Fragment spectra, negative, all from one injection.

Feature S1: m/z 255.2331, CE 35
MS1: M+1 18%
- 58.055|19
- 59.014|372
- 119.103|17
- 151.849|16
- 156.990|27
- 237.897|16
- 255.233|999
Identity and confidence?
Composition C16H31O2-; not identified further. Observed at 1339 s.
Peaks: m/z 255.233 precursor | m/z 59.014 C2H3O2-
Structure candidates for C16H32O2 [M-H]-, most likely first: tetradecan-2-yl acetate, CCCCCCCCCCCCC(C)OC(C)=O: 0.10 | tetradecan-6-yl acetate, CCCCCCCCC(CCCCC)OC(C)=O: 0.07 | tetradecan-7-yl acetate, CCCCCCCC(CCCCCC)OC(C)=O: 0.07 | other: 0.76

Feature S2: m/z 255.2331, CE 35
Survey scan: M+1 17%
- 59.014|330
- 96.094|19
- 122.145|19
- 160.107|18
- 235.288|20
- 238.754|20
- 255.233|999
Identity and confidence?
Composition C16H31O2-; not identified further. Observed at 1344 s.
Peaks: m/z 255.233 precursor | m/z 59.014 C2H3O2-
Structure candidates for C16H32O2 [M-H]-, most likely first: tetradecan-2-yl acetate, CCCCCCCCCCCCC(C)OC(C)=O: 0.10 | tetradecan-6-yl acetate, CCCCCCCCC(CCCCC)OC(C)=O: 0.07 | tetradecan-7-yl acetate, CCCCCCCC(CCCCCC)OC(C)=O: 0.06 | other: 0.77

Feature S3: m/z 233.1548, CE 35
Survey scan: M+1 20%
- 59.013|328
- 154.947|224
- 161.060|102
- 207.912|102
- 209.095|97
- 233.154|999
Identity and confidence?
Composition C15H21O2-; not identified further. Observed at 1346 s.
Peaks: m/z 233.154 precursor | m/z 161.060 C10H9O2- | m/z 59.013 C2H3O2-

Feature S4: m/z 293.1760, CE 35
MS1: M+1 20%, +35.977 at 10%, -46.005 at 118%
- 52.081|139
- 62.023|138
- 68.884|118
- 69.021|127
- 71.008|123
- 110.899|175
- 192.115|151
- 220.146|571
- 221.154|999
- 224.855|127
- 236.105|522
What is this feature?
Composition C17H25O4-; not identified further. Observed at 1347 s.
Peaks: m/z 236.105 C13H16O4-• | m/z 221.154 C14H21O2- | m/z 220.146 C14H20O2-• | m/z 192.115 C12H16O2-•

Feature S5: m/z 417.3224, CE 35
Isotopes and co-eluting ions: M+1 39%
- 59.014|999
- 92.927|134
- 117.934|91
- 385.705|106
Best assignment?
Composition C23H45O6-; not identified further. Observed at 1350 s.
Peaks: m/z 59.014 C2H3O2-

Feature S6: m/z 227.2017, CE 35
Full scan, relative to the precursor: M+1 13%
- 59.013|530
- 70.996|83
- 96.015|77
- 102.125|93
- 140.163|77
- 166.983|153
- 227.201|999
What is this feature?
Composition C14H27O2-; not identified further. Observed at 1355 s.
Peaks: m/z 227.201 precursor | m/z 59.013 C2H3O2-
Structure candidates for C14H28O2 [M-H]-, most likely first: Dodecyl acetate, CCCCCCCCCCCCOC(C)=O: 0.15 | dodecan-6-yl acetate, CCCCCCC(CCCCC)OC(C)=O: 0.03 | other: 0.82

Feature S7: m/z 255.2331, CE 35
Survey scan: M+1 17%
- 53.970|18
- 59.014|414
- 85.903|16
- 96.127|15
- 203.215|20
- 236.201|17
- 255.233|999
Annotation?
Composition C16H31O2-; not identified further. Observed at 1358 s.
Peaks: m/z 255.233 precursor | m/z 59.014 C2H3O2-
Structure candidates for C16H32O2 [M-H]-, most likely first: tetradecan-2-yl acetate, CCCCCCCCCCCCC(C)OC(C)=O: 0.10 | tetradecan-6-yl acetate, CCCCCCCCC(CCCCC)OC(C)=O: 0.07 | tetradecan-7-yl acetate, CCCCCCCC(CCCCCC)OC(C)=O: 0.07 | other: 0.76

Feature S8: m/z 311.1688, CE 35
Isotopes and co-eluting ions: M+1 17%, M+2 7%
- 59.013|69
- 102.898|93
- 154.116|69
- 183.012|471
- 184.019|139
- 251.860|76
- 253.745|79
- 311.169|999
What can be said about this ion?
C17H27O3S-; most likely C17H28O3S as [M-H]-. No structure assigned. Likely class: Benzene and substituted derivatives. Observed at 1364 s.
Peaks: m/z 311.169 precursor | m/z 184.019 C8H8O3S-• | m/z 183.012 C8H7O3S- | m/z 59.013 C2H3O2-
Structure candidates for C17H28O3S [M-H]-, most likely first: 4-undecan-3-ylbenzenesulfonic acid, CCCCCCCCC(CC)c1ccc(S(=O)(=O)O)cc1: 0.13 | 4-undecan-6-ylbenzenesulfonic acid, CCCCCC(CCCCC)c1ccc(S(=O)(=O)O)cc1: 0.11 | C11-LAS, CCCCCCC(CCCC)c1ccc(S(=O)(=O)O)cc1: 0.07 | 4-undecan-2-ylbenzenesulfonic acid, CCCCCCCCCC(C)c1ccc(S(=O)(=O)O)cc1: 0.07 | other: 0.62

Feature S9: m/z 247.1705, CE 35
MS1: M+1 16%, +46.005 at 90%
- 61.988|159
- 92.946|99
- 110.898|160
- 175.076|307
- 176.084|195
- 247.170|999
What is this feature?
Composition C16H23O2-; not identified further. Observed at 1365 s.
Peaks: m/z 247.170 precursor | m/z 176.084 C11H12O2-• | m/z 175.076 C11H11O2-

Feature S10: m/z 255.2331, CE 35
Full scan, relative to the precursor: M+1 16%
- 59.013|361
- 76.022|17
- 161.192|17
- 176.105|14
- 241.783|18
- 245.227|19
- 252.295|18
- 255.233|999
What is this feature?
Composition C16H31O2-; not identified further. Observed at 1369 s.
Peaks: m/z 255.233 precursor | m/z 59.013 C2H3O2-
Structure candidates for C16H32O2 [M-H]-, most likely first: tetradecan-2-yl acetate, CCCCCCCCCCCCC(C)OC(C)=O: 0.09 | tetradecan-6-yl acetate, CCCCCCCCC(CCCCC)OC(C)=O: 0.06 | tetradecan-7-yl acetate, CCCCCCCC(CCCCCC)OC(C)=O: 0.06 | other: 0.79

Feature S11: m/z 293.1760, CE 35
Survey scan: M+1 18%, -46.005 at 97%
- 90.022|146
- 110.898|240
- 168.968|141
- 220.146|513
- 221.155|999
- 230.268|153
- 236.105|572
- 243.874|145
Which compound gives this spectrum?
Composition C17H25O4-; not identified further. Observed at 1375 s.
Peaks: m/z 236.105 C13H16O4-• | m/z 221.155 C14H21O2- | m/z 220.146 C14H20O2-•

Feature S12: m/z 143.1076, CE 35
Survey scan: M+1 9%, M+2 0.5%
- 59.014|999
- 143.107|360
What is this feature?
C8H15O2-; most likely C8H16O2 as [M-H]-. No structure assigned. Observed at 1377 s.
Peaks: m/z 143.107 precursor | m/z 59.014 C2H3O2-
Structure candidates for C8H16O2 [M-H]-, most likely first: Hexyl acetate, CCCCCCOC(C)=O: 0.25 | other: 0.75

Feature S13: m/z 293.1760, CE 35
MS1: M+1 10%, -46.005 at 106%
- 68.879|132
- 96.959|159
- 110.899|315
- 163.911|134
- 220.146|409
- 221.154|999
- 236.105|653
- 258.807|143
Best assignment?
Composition C17H25O4-; not identified further. Observed at 1381 s.
Peaks: m/z 236.105 C13H16O4-• | m/z 221.154 C14H21O2- | m/z 220.146 C14H20O2-•

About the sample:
Species: Vibrio cholerae
Acquired on: Thermo Fusion Orbitrap
Method: hilic neg
Strain: N16961 background
Material: bacterial cells
This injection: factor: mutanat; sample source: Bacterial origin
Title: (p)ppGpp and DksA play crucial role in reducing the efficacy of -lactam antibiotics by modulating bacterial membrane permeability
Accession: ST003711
